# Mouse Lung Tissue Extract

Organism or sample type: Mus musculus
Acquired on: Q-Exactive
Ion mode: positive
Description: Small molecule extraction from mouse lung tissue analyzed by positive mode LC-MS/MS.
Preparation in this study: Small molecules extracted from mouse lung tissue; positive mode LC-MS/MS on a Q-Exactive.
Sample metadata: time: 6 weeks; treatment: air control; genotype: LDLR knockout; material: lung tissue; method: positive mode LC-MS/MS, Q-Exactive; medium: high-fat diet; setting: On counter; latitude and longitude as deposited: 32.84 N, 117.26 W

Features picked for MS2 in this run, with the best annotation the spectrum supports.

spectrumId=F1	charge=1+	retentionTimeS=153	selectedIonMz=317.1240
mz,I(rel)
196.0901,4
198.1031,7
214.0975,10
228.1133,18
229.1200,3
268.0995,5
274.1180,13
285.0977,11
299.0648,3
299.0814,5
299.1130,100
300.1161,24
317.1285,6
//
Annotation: C15H17N4O4+; most likely C15H16N4O4 as [M+H]+. No structure assigned. Class: Pteridines and derivatives.
Peak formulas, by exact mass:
- m/z 299.1130 C15H15N4O3+ (loss of H2O)
- m/z 285.0977 C14H13N4O3+ (loss of CH4O)
- m/z 274.1180 C14H16N3O3+ (loss of HNCO)
- m/z 228.1133 C13H14N3O+ (loss of C2H3NO3)
- m/z 214.0975 C12H12N3O+ (loss of C3H5NO3)
- m/z 198.1031 C12H12N3+ (loss of C3H5NO4)

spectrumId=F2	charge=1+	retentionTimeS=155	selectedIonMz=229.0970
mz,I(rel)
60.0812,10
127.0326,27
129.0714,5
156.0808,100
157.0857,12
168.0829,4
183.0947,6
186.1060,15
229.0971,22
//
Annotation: C13H13N2O2+; most likely C13H12N2O2 as [M+H]+. No structure assigned.
Peak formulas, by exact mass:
- m/z 229.0971 C13H13N2O2+ precursor
- m/z 156.0808 C11H10N+ (loss of C2H3NO2)
Chance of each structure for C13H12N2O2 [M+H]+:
- 10% 1,2,3,4-tetrahydroazepino[4,5-b]indole-2-carboxylic acid, O=C(O)C1CC2=c3ccccc3=NC2=CCN1
- 5% CC1=NC(C(=O)O)Cc2c1[nH]c1ccccc21
- 3% O=C(O)C1Cc2nc3ccccc3cc2CN1 (in silico)
- 82% other

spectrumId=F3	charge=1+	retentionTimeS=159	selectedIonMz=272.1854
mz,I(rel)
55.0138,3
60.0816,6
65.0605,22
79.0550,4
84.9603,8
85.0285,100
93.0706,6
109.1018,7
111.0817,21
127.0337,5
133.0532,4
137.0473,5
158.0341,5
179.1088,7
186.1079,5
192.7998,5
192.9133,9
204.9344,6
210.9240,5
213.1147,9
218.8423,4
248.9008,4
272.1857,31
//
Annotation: The ion is C14H26NO4+. Class: Fatty Acyls.
Peak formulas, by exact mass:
- m/z 272.1857 C14H26NO4+ precursor
- m/z 111.0817 C7H11O+ (loss of C7H15NO3)
- m/z 109.1018 C8H13+ (loss of C6H13NO4)
- m/z 93.0706 C7H9+ (loss of C7H17NO4)
- m/z 85.0285 C4H5O2+ (loss of C10H21NO2)
- m/z 60.0816 C3H10N+

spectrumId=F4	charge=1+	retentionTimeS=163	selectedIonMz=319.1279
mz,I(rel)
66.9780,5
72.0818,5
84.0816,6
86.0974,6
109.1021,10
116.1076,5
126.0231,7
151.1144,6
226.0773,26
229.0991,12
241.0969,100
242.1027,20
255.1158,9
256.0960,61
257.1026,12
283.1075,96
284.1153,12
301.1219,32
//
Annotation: C16H19N2O5+; most likely C16H18N2O5 as [M+H]+. No structure assigned.
Peak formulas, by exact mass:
- m/z 284.1153 C16H16N2O3+•
- m/z 283.1075 C16H15N2O3+ (loss of 2 H2O)
- m/z 256.0960 C15H14NO3+ (loss of CH5NO2)
- m/z 241.0969 C14H13N2O2+ (loss of C2H6O3)
- m/z 116.1076 C6H14NO+
- m/z 109.1021 C8H13+
- m/z 86.0974 C5H12N+
- m/z 84.0816 C5H10N+
- m/z 72.0818 C4H10N+
Chance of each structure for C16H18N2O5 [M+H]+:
- 19% C=CC1=C(C)C(=O)NC1(O)C=C1NC(=O)C(CCC(=O)O)=C1C
- 8% C=CC1=C(C)C(=O)NC1=CC1(O)NC(=O)C(CCC(=O)O)=C1C
- 6% C=CC1=C(C)C(O)(C=C2NC(=O)C(CCC(=O)O)=C2C)NC1=O
- 67% other

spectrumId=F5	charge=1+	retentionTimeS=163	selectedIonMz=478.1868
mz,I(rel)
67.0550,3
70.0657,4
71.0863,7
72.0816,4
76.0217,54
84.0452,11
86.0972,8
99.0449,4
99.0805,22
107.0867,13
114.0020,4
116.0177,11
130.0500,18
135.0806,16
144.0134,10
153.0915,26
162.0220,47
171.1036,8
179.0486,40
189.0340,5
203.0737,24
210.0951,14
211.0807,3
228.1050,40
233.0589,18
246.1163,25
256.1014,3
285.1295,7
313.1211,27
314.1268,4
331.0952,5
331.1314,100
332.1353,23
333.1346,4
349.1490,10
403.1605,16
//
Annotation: C19H32N3O9S+; most likely C19H31N3O9S as [M+H]+. No structure assigned. Class: Carboxylic acids and derivatives.
Peak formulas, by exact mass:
- m/z 349.1490 C15H25O9+ (loss of C4H7N3S)
- m/z 331.0952 C13H19N2O6S+ (loss of C6H13NO3)
- m/z 313.1211 C14H21N2O4S+ (loss of C5H11NO5)
- m/z 246.1163 C11H20NO3S+
- m/z 228.1050 C11H18NO2S+
- m/z 210.0951 C11H16NOS+
- m/z 203.0737 C9H15O3S+
- m/z 162.0220 C5H8NO3S+
- m/z 153.0915 C9H13O2+
- m/z 144.0134 CH6NO7+
- m/z 135.0806 C9H11O+
- m/z 130.0500 C5H8NO3+
- m/z 116.0177 C4H6NOS+
- m/z 107.0867 C8H11+
- m/z 99.0805 C6H11O+
- m/z 99.0449 C5H7O2+
- m/z 86.0972 C5H12N+
- m/z 84.0452 C4H6NO+
- m/z 76.0217 C2H6NS+
- m/z 72.0816 C4H10N+
- m/z 71.0863 C5H11+
- m/z 70.0657 C4H8N+
Chance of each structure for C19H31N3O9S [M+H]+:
- 5% CCCCCC(=O)C(CC(=O)O)SCC(NC(=O)CCC(N)C(=O)O)C(=O)NCC(=O)O (in silico)
- 4% NC(CCC(=O)NC(CSC1CC(=O)OC1CCCCCO)C(=O)NCC(=O)O)C(=O)O (in silico)
- 3% CCCCCC(=O)CC(SCC(NC(=O)CCC(N)C(=O)O)C(=O)NCC(=O)O)C(=O)O (in silico)
- 88% other

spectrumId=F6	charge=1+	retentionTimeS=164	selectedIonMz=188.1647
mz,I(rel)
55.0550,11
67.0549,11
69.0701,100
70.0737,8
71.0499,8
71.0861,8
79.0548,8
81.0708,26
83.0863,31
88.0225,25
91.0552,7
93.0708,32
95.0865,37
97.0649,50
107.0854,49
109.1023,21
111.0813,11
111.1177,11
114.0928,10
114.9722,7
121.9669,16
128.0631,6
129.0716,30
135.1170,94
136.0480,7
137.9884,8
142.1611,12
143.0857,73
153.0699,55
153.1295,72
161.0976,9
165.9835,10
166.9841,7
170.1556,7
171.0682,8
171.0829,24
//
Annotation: The ion is C10H22NO2+.
Peak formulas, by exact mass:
- m/z 135.1170 C10H15+ (loss of 2 H2O + NH3)
- m/z 111.1177 C8H15+ (loss of C2H7NO2)
- m/z 111.0813 C7H11O+ (loss of C3H11NO)
- m/z 109.1023 C8H13+ (loss of C2H9NO2)
- m/z 107.0854 C8H11+ (loss of C2H11NO2)
- m/z 97.0649 C6H9O+ (loss of C4H13NO)
- m/z 95.0865 C7H11+ (loss of C3H11NO2)
- m/z 93.0708 C7H9+ (loss of C3H13NO2)
- m/z 91.0552 C7H7+ (loss of C3H15NO2)
- m/z 83.0863 C6H11+ (loss of C4H11NO2)
- m/z 81.0708 C6H9+ (loss of C4H13NO2)
- m/z 79.0548 C6H7+ (loss of C4H15NO2)
- m/z 71.0861 C5H11+ (loss of C5H11NO2)
- m/z 71.0499 C4H7O+ (loss of C6H15NO)
- m/z 69.0701 C5H9+ (loss of C5H13NO2)
- m/z 67.0549 C5H7+ (loss of C5H15NO2)
- m/z 55.0550 C4H7+ (loss of C6H15NO2)

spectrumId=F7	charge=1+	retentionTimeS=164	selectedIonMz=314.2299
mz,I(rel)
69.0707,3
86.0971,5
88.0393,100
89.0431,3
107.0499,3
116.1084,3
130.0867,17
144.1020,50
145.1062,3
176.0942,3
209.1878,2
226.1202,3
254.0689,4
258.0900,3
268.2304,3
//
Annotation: No confident match or formula.

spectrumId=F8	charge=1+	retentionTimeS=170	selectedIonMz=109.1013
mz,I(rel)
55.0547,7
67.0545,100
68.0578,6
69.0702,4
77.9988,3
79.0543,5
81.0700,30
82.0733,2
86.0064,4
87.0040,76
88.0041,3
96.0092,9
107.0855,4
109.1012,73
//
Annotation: The ion is C8H13+.
Peak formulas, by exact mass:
- m/z 109.1012 C8H13+ precursor
- m/z 81.0700 C6H9+ (loss of C2H4)
- m/z 79.0543 C6H7+ (loss of C2H6)
- m/z 67.0545 C5H7+ (loss of C3H6)
- m/z 55.0547 C4H7+ (loss of C4H6)

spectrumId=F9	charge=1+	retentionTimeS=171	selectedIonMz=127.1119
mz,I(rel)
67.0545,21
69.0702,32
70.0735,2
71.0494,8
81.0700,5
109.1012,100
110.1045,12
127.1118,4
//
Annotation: The ion is C8H15O+.
Peak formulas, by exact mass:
- m/z 127.1118 C8H15O+ precursor
- m/z 109.1012 C8H13+ (loss of H2O)
- m/z 81.0700 C6H9+ (loss of C2H6O)
- m/z 71.0494 C4H7O+ (loss of C4H8)
- m/z 69.0702 C5H9+ (loss of C3H6O)
- m/z 67.0545 C5H7+ (loss of C3H8O)

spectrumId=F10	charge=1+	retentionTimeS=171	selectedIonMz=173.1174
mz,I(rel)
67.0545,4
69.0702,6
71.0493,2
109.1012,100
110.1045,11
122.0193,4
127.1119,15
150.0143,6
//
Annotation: C9H17O3+; most likely C9H16O3 as [M+H]+. No structure assigned.
Peak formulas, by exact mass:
- m/z 127.1119 C8H15O+ (loss of CH2O2)
- m/z 109.1012 C8H13+ (loss of CH2O2 + H2O)
- m/z 69.0702 C5H9+ (loss of C4H8O3)
- m/z 67.0545 C5H7+ (loss of C4H10O3)

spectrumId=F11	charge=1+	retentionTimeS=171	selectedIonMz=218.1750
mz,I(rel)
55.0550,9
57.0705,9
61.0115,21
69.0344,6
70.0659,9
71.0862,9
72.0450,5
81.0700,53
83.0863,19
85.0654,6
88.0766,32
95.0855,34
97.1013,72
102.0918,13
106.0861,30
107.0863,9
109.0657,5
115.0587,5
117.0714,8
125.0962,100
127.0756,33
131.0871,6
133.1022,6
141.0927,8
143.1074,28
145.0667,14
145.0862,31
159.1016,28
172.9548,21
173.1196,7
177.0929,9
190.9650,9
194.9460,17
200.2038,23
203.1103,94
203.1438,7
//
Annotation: The ion is C11H24NO3+.
Peak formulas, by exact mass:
- m/z 159.1016 C8H15O3+ (loss of C3H9N)
- m/z 145.0862 C7H13O3+ (loss of C4H11N)
- m/z 143.1074 C8H15O2+ (loss of C3H9NO)
- m/z 133.1022 C10H13+ (loss of CH11NO3)
- m/z 125.0962 C8H13O+ (loss of C3H11NO2)
- m/z 109.0657 C7H9O+ (loss of C4H15NO2)
- m/z 107.0863 C8H11+ (loss of C3H13NO3)
- m/z 97.1013 C7H13+ (loss of C4H11NO3)
- m/z 95.0855 C7H11+ (loss of C4H13NO3)
- m/z 85.0654 C5H9O+ (loss of C6H15NO2)
- m/z 83.0863 C6H11+ (loss of C5H13NO3)
- m/z 81.0700 C6H9+ (loss of C5H15NO3)
- m/z 71.0862 C5H11+ (loss of C6H13NO3)
- m/z 69.0344 C4H5O+ (loss of C7H19NO2)
- m/z 57.0705 C4H9+ (loss of C7H15NO3)
- m/z 55.0550 C4H7+ (loss of C7H17NO3)

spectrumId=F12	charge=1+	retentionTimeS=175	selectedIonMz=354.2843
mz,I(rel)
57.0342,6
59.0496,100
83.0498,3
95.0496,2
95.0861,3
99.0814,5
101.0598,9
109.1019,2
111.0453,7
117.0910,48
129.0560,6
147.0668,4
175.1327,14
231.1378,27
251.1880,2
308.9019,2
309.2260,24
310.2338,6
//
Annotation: C17H40NO6+; most likely C17H36O6 as [M+NH4]+. No structure assigned. Class: Organooxygen compounds.
Peak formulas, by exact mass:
- m/z 309.2260 C15H33O6+ (loss of C2H7N)
- m/z 175.1327 C9H19O3+ (loss of C8H21NO3)
- m/z 117.0910 C6H13O2+
- m/z 111.0453 C6H7O2+
- m/z 101.0598 C5H9O2+
- m/z 99.0814 C6H11O+
- m/z 59.0496 C3H7O+
- m/z 57.0342 C3H5O+
Chance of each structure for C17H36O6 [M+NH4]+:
- 46% CCOCC(C)OCC(C)OCC(C)OCC(C)OCC(C)O
- 29% CCOC(C)COC(C)COC(C)COC(C)COC(C)CO
- 25% other

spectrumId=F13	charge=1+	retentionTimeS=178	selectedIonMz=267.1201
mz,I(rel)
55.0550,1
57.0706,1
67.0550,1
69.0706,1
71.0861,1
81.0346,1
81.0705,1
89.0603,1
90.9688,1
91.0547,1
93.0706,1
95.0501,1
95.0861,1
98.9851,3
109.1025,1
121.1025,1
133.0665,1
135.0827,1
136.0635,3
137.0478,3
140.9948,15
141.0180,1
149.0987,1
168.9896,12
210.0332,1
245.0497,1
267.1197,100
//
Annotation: C12H20NaO5+; most likely C12H20O5 as [M+Na]+. No structure assigned. Another ion of the same compound would help confirm this.
Peak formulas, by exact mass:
- m/z 267.1197 C12H20NaO5+ precursor
- m/z 141.0180 C6H5O4+ (loss of C6H15NaO)
- m/z 95.0861 C7H11+ (loss of C5H9NaO5)
- m/z 95.0501 C6H7O+ (loss of C6H13NaO4)
- m/z 93.0706 C7H9+ (loss of C5H11NaO5)
- m/z 89.0603 C4H9O2+ (loss of C8H11NaO3)
- m/z 81.0705 C6H9+ (loss of C6H11NaO5)
- m/z 81.0346 C5H5O+ (loss of C7H15NaO4)
- m/z 71.0861 C5H11+ (loss of C7H9NaO5)
- m/z 67.0550 C5H7+
- m/z 55.0550 C4H7+

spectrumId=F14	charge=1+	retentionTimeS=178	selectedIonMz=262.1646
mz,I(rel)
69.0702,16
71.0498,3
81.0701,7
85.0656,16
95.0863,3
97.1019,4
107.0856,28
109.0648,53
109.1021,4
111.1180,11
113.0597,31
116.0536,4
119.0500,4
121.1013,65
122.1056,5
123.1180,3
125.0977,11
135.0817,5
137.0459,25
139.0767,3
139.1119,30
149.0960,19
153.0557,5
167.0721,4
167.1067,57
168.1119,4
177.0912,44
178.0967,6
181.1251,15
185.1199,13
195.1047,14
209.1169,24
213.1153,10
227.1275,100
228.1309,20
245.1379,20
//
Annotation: The ion is C12H24NO5+.
Peak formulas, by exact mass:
- m/z 245.1379 C12H21O5+ (loss of NH3)
- m/z 227.1275 C12H19O4+ (loss of H2O + NH3)
- m/z 209.1169 C12H17O3+ (loss of 2 H2O + NH3)
- m/z 177.0912 C11H13O2+ (loss of CH11NO3)
- m/z 167.1067 C10H15O2+ (loss of C2H9NO3)
- m/z 149.0960 C10H13O+ (loss of C2H11NO4)
- m/z 139.1119 C9H15O+ (loss of C3H9NO4)
- m/z 121.1013 C9H13+ (loss of C3H11NO5)
- m/z 119.0500 C8H7O+ (loss of C4H17NO4)
- m/z 113.0597 C6H9O2+ (loss of C6H15NO3)
- m/z 111.1180 C8H15+ (loss of C4H9NO5)
- m/z 109.0648 C7H9O+ (loss of C5H15NO4)
- m/z 107.0856 C8H11+ (loss of C4H13NO5)
- m/z 85.0656 C5H9O+ (loss of C7H15NO4)
- m/z 81.0701 C6H9+ (loss of C6H15NO5)
- m/z 69.0702 C5H9+ (loss of C7H15NO5)

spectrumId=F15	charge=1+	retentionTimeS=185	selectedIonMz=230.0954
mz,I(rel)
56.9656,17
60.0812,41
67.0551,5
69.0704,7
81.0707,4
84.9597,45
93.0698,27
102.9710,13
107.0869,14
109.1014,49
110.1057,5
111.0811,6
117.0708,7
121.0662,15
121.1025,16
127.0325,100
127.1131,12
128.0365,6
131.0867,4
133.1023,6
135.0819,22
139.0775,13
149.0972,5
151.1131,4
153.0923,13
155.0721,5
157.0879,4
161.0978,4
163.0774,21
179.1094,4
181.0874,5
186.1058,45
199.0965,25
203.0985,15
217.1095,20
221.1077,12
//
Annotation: The ion is C9H16N3O2S+.
Peak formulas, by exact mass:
- m/z 186.1058 C8H16N3S+ (loss of CO2)
- m/z 127.0325 C5H7N2S+ (loss of C4H9NO2)
- m/z 111.0811 C7H11O+ (loss of C2H5N3OS)
- m/z 109.1014 C8H13+ (loss of CH3N3O2S)
- m/z 93.0698 C7H9+ (loss of C2H7N3O2S)
- m/z 81.0707 C6H9+ (loss of C3H7N3O2S)
- m/z 69.0704 C5H9+ (loss of C4H7N3O2S)
- m/z 67.0551 C5H7+ (loss of C4H9N3O2S)
- m/z 60.0812 C3H10N+ (loss of C6H6N2O2S)

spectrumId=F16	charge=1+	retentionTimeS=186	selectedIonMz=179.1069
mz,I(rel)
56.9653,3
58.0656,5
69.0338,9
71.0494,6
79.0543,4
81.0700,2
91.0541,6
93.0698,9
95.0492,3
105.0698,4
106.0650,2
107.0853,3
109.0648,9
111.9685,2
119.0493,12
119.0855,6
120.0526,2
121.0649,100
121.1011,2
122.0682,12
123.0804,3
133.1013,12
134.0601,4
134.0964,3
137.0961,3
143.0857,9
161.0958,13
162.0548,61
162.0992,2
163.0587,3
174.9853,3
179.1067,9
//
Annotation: The ion is C11H15O2+.
Peak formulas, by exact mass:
- m/z 179.1067 C11H15O2+ precursor
- m/z 161.0958 C11H13O+ (loss of H2O)
- m/z 143.0857 C11H11+ (loss of 2 H2O)
- m/z 133.1013 C10H13+ (loss of CH2O2)
- m/z 121.0649 C8H9O+ (loss of C3H6O)
- m/z 119.0855 C9H11+ (loss of C2H4O2)
- m/z 119.0493 C8H7O+ (loss of C3H8O)
- m/z 109.0648 C7H9O+ (loss of C4H6O)
- m/z 93.0698 C7H9+ (loss of C4H6O2)
- m/z 91.0541 C7H7+ (loss of C4H8O2)
- m/z 71.0494 C4H7O+ (loss of C7H8O)
- m/z 69.0338 C4H5O+ (loss of C7H10O)

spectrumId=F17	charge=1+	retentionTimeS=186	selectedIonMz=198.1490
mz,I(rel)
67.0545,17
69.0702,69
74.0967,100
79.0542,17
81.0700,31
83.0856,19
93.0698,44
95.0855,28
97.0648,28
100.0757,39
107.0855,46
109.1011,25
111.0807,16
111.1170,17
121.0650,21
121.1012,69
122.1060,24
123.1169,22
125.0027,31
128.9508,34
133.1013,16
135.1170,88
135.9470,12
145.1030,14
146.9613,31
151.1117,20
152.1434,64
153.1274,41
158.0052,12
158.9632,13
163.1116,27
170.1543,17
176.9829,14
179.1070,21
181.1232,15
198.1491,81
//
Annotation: Ion formula probably C11H20NO2+.
Peak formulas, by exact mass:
- m/z 198.1491 C11H20NO2+ precursor
- m/z 181.1232 C11H17O2+ (loss of NH3)
- m/z 170.1543 C10H20NO+ (loss of CO)
- m/z 163.1116 C11H15O+ (loss of H2O + NH3)
- m/z 153.1274 C10H17O+ (loss of CH3NO)
- m/z 152.1434 C10H18N+ (loss of CH2O2)
- m/z 151.1117 C10H15O+ (loss of CH5NO)
- m/z 135.1170 C10H15+ (loss of CH5NO2)
- m/z 133.1013 C10H13+ (loss of CH7NO2)
- m/z 123.1169 C9H15+ (loss of C2H5NO2)
- m/z 121.1012 C9H13+ (loss of C2H7NO2)
- m/z 121.0650 C8H9O+ (loss of C3H11NO)
- m/z 111.1170 C8H15+ (loss of C3H5NO2)
- m/z 111.0807 C7H11O+ (loss of C4H9NO)
- m/z 109.1011 C8H13+ (loss of C3H7NO2)
- m/z 107.0855 C8H11+ (loss of C3H9NO2)
- m/z 100.0757 C5H10NO+ (loss of C6H10O)
- m/z 97.0648 C6H9O+ (loss of C5H11NO)
- m/z 95.0855 C7H11+ (loss of C4H9NO2)
- m/z 93.0698 C7H9+ (loss of C4H11NO2)
- m/z 83.0856 C6H11+ (loss of C5H9NO2)
- m/z 81.0700 C6H9+ (loss of C5H11NO2)
- m/z 79.0542 C6H7+ (loss of C5H13NO2)
- m/z 74.0967 C4H12N+ (loss of C7H8O2)
- m/z 69.0702 C5H9+ (loss of C6H11NO2)
- m/z 67.0545 C5H7+ (loss of C6H13NO2)

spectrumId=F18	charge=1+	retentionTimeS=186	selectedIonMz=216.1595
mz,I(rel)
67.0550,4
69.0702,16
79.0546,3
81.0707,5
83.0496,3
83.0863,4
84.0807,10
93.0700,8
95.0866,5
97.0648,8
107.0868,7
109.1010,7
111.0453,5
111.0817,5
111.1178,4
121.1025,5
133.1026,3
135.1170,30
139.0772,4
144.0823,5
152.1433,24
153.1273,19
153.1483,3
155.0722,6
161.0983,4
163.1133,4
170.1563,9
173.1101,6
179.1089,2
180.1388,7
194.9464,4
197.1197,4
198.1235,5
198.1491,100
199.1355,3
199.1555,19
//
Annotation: C11H22NO3+; most likely C11H21NO3 as [M+H]+. No structure assigned.
Peak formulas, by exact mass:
- m/z 198.1491 C11H20NO2+ (loss of H2O)
- m/z 180.1388 C11H18NO+ (loss of 2 H2O)
- m/z 153.1273 C10H17O+ (loss of CH5NO2)
- m/z 152.1433 C10H18N+ (loss of CH2O2 + H2O)
- m/z 135.1170 C10H15+ (loss of CH7NO3)
- m/z 121.1025 C9H13+ (loss of C2H9NO3)
- m/z 111.0817 C7H11O+ (loss of C4H11NO2)
- m/z 111.0453 C6H7O2+ (loss of C5H15NO)
- m/z 109.1010 C8H13+ (loss of C3H9NO3)
- m/z 107.0868 C8H11+ (loss of C3H11NO3)
- m/z 97.0648 C6H9O+ (loss of C5H13NO2)
- m/z 95.0866 C7H11+ (loss of C4H11NO3)
- m/z 93.0700 C7H9+ (loss of C4H13NO3)
- m/z 84.0807 C5H10N+ (loss of C6H12O3)
- m/z 83.0863 C6H11+ (loss of C5H11NO3)
- m/z 81.0707 C6H9+ (loss of C5H13NO3)
- m/z 69.0702 C5H9+ (loss of C6H13NO3)
Chance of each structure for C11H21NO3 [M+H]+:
- 19% 11-amino-11-oxoundecanoic acid, NC(=O)CCCCCCCCCC(=O)O (in silico)
- 3% 11-amino-2-oxoundecanoic acid, NCCCCCCCCCC(=O)C(=O)O
- 78% other
